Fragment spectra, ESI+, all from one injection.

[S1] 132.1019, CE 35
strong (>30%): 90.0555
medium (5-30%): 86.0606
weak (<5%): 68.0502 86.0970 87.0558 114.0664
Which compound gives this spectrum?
The ion is C6H14NO2+. Likely class: Carboxylic acids and derivatives. May be an in-source fragment. Retention 9.4 min.

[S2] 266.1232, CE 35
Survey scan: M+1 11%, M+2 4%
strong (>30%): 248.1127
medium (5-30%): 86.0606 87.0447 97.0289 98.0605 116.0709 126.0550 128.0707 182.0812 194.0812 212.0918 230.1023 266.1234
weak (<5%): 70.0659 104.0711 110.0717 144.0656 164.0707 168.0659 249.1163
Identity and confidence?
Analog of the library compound (O=CC(NCC(O)C(O)CO)C(O)C(O)C(O)CO); mass difference -18.0106, -H2O. That gives C10H20NO7+. Most simply water lost: an anhydro form, or an in-source dehydration ion of the same compound, position undetermined. The link is tentative. Retention 9.4 min.

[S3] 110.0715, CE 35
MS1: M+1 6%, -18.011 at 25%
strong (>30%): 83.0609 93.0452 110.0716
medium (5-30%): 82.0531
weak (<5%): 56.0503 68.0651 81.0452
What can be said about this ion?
The ion is C5H8N3+. May be an in-source fragment. Retention 9.4 min.

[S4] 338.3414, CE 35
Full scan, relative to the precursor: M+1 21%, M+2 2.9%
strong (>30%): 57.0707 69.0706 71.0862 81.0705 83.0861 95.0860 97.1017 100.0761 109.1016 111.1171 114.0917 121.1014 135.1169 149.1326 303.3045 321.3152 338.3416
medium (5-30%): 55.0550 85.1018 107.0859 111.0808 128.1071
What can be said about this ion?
The ion is C22H44NO+. Likely class: Fatty Acyls. Retention 9.4 min.

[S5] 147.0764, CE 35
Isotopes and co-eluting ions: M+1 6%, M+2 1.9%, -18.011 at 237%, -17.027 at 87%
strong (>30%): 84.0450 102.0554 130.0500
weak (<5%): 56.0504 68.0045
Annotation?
The ion is C5H11N2O3+. Likely class: Carboxylic acids and derivatives. May be an in-source fragment. Retention 9.4 min.

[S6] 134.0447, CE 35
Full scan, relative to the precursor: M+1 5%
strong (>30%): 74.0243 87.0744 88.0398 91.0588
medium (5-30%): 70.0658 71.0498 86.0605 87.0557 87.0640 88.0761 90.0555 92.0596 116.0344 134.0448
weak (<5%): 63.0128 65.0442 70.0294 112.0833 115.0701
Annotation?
The ion is C4H8NO4+. Likely class: Carboxylic acids and derivatives. May be an in-source fragment. Retention 9.4 min.

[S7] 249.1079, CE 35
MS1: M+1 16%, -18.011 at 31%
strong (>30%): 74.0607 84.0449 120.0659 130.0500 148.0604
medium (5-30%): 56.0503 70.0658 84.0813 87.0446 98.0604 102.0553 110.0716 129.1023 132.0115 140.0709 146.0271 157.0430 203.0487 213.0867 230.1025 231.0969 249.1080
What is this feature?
Likely formula C9H16N2O6 ([M+H]+, ion C9H17N2O6+). Retention 9.4 min.

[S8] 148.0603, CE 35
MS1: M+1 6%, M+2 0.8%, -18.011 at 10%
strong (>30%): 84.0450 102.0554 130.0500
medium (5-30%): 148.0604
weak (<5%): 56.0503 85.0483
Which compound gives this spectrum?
Neutral formula C5H9NO4 ([M+H]+); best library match glutamic acid, SMILES O=C(O)CCC(N)C(=O)O. May be an in-source fragment of S7. Retention 9.4 min.

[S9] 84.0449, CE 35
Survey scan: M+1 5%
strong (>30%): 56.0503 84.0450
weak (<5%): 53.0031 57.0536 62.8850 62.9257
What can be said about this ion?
No annotation. Retention 9.5 min.

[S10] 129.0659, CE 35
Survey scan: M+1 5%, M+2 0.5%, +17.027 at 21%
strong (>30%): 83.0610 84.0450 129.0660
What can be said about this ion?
The ion is C5H9N2O2+. Likely class: Carboxylic acids and derivatives. Retention 9.5 min.
Possible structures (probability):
Glutamine, NC(=O)CCC(N)C(=O)O as [M+H-H2O]+ 0.30
2-Amino-4-cyanobutanoic acid, N#CCCC(N)C(=O)O as [M+H]+ 0.17
5-amino-3,4-dihydro-2H-pyrrole-2-carboxylic acid, NC1=NC(C(=O)O)CC1 as [M+H]+ 0.06
not listed 0.47

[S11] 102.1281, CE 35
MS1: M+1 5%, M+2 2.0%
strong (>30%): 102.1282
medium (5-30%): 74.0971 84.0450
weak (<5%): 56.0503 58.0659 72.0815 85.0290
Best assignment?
Likely formula C6H15N ([M+H]+, ion C6H16N+). Likely class: Organonitrogen compounds. Retention 9.5 min.
Possible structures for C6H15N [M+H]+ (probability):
Triethylamine, CCN(CC)CC 0.46
not listed 0.54

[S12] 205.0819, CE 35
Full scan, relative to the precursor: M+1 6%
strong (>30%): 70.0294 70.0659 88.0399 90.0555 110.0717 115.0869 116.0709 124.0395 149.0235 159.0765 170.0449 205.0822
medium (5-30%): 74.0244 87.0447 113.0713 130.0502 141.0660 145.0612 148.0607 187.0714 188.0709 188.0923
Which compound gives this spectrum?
Likely formula C7H12N2O5 ([M+H]+, ion C7H13N2O5+). Retention 9.5 min.
Possible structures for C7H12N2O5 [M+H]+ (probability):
aspartylalanine, CC(NC(=O)C(N)CC(=O)O)C(=O)O 0.11
beta-aspartyl-alanine, CC(NC(=O)CC(N)C(=O)O)C(=O)O 0.04
not listed 0.85

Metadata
Source: Bacteroides thetaiotaomicron
Instrument: Thermo Q-Exactive HF
Method: HILIC-HRMS
Treatment: 13C-labelled inulin tracer
Time: 24 h
Material: microbial cells
Strain: ATCC 29148
Run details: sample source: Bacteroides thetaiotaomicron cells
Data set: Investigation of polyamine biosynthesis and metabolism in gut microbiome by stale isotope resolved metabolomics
